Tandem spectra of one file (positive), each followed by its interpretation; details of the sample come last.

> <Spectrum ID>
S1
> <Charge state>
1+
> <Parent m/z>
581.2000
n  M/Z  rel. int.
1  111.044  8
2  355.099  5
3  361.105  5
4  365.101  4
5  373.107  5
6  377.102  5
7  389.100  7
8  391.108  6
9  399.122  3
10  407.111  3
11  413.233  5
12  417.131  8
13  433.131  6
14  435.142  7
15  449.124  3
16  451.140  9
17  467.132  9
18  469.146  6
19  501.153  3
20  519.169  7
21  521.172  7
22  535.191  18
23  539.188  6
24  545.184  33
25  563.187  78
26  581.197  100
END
Best formula C27H27F2N8O3P as [M+H]+; not identified further. RT = 7.7 min

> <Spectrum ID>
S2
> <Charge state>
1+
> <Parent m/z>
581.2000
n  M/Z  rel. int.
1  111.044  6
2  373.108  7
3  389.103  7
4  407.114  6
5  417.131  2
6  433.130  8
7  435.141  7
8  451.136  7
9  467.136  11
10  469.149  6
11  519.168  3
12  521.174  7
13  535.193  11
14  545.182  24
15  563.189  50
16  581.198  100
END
Level 4: C25H25FN10O6 | [M+H]+. RT = 7.7 min.
Assigned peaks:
m/z 111.044 C6H7O2+
m/z 521.174 C23H23N9O6+•
m/z 535.193 C24H24FN10O4+ loss of CH2O2
m/z 545.182 C25H22FN10O4+ loss of 2 H2O
m/z 563.189 C25H24FN10O5+ loss of H2O
m/z 581.198 precursor

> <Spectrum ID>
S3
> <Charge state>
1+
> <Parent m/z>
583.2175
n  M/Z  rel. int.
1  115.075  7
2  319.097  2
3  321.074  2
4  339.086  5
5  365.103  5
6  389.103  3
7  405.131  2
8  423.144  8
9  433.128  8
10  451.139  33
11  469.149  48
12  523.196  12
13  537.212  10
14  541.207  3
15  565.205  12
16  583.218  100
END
Likely formula C31H34O11 ([M+H]+, ion C31H35O11+). RT = 7.7 min.
Assigned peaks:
m/z 115.075 C6H11O2+
m/z 339.086 C19H15O6+
m/z 365.103 C21H17O6+
m/z 389.103 C23H17O6+
m/z 423.144 C24H23O7+
m/z 433.128 C25H21O7+
m/z 451.139 C25H23O8+
m/z 469.149 C25H25O9+
m/z 523.196 C29H31O9+ loss of C2H4O2
m/z 537.212 C30H33O9+ loss of CH2O2
m/z 541.207 C29H33O10+ loss of C2H2O
m/z 565.205 C31H33O10+ loss of H2O
m/z 583.218 precursor

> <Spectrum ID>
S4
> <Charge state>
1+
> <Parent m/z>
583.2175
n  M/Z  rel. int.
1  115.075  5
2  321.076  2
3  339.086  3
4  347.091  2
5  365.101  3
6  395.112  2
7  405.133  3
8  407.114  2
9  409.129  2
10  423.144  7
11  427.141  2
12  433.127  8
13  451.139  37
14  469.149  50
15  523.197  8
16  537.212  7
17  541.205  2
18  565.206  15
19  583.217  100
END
Likely formula C31H34O11 ([M+H]+, ion C31H35O11+). RT = 7.8 min.
Assigned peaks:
m/z 115.075 C6H11O2+
m/z 339.086 C19H15O6+
m/z 365.101 C21H17O6+
m/z 405.133 C24H21O6+
m/z 409.129 C23H21O7+
m/z 423.144 C24H23O7+
m/z 433.127 C25H21O7+
m/z 451.139 C25H23O8+
m/z 469.149 C25H25O9+
m/z 523.197 C29H31O9+ loss of C2H4O2
m/z 537.212 C30H33O9+ loss of CH2O2
m/z 541.205 C29H33O10+ loss of C2H2O
m/z 565.206 C31H33O10+ loss of H2O
m/z 583.217 precursor

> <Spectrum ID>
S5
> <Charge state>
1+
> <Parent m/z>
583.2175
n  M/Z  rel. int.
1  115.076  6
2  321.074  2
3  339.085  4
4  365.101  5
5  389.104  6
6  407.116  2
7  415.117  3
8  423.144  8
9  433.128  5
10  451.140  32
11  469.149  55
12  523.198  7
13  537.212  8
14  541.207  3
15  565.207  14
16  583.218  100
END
Likely formula C31H34O11 ([M+H]+, ion C31H35O11+). RT = 7.8 min.
Assigned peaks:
m/z 115.076 C6H11O2+
m/z 339.085 C19H15O6+
m/z 365.101 C21H17O6+
m/z 423.144 C24H23O7+
m/z 433.128 C25H21O7+
m/z 451.140 C25H23O8+
m/z 469.149 C25H25O9+
m/z 523.198 C29H31O9+ loss of C2H4O2
m/z 537.212 C30H33O9+ loss of CH2O2
m/z 541.207 C29H33O10+ loss of C2H2O
m/z 565.207 C31H33O10+ loss of H2O
m/z 583.218 precursor

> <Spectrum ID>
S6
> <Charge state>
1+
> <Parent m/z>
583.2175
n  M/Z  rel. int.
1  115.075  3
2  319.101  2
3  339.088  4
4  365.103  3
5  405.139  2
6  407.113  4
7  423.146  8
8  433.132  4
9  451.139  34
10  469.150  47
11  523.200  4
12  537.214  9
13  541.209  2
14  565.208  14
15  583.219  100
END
Likely formula C31H34O11 ([M+H]+, ion C31H35O11+). RT = 7.8 min.
Assigned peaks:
m/z 115.075 C6H11O2+
m/z 365.103 C21H17O6+
m/z 405.139 C17H25O11+
m/z 407.113 C23H19O7+
m/z 451.139 C25H23O8+
m/z 469.150 C25H25O9+
m/z 537.214 C30H33O9+ loss of CH2O2
m/z 565.208 C31H33O10+ loss of H2O
m/z 583.219 precursor

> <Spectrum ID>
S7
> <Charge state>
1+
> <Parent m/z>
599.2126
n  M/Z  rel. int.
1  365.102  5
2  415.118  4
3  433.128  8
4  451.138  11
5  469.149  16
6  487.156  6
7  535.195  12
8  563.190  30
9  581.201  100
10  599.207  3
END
Likely formula C31H34O12 ([M+H]+, ion C31H35O12+). RT = 7.9 min.
Assigned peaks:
m/z 365.102 C21H17O6+
m/z 433.128 C25H21O7+
m/z 451.138 C25H23O8+
m/z 469.149 C25H25O9+
m/z 535.195 C30H31O9+ loss of CH2O2 + H2O
m/z 563.190 C31H31O10+ loss of 2 H2O
m/z 581.201 C31H33O11+ loss of H2O
m/z 599.207 precursor

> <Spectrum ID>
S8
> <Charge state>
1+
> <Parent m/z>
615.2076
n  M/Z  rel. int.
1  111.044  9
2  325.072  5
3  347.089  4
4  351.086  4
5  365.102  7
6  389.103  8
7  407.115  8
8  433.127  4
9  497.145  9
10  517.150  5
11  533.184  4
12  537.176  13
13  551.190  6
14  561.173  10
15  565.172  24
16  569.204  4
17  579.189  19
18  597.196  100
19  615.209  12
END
Likely formula C31H34O13 ([M+H]+, ion C31H35O13+). RT = 8.0 min.
Assigned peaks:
m/z 111.044 C6H7O2+
m/z 325.072 C18H13O6+
m/z 365.102 C21H17O6+
m/z 389.103 C23H17O6+
m/z 433.127 C25H21O7+
m/z 497.145 C26H25O10+
m/z 517.150 C29H25O9+ loss of C2H10O4
m/z 537.176 C29H29O10+ loss of C2H6O3
m/z 551.190 C30H31O10+ loss of CH2O2 + H2O
m/z 561.173 C31H29O10+ loss of 3 H2O
m/z 565.172 C30H29O11+ loss of CH6O2
m/z 569.204 C30H33O11+ loss of CH2O2
m/z 597.196 C31H33O12+ loss of H2O
m/z 615.209 precursor

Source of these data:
Species: Streptomyces sp. MBT84
MS platform: Shimadzu 9030 QTOF mass spectrometer
Study design: Streptomyces sp. MBT84 was grown on minimal medium agar with or without catechol to test whether catechol elicits expression of biosynthetic gene clusters. Extracts were profiled by LC-MS/MS and molecular networking, alongside medium blanks.
Dose: 100 µM
Treatment: catechol
Material: agar culture extract
Medium: minimal medium agar with 1% glycerol, 0.5% mannitol, 25 mM TES
Time: 5 days
Study: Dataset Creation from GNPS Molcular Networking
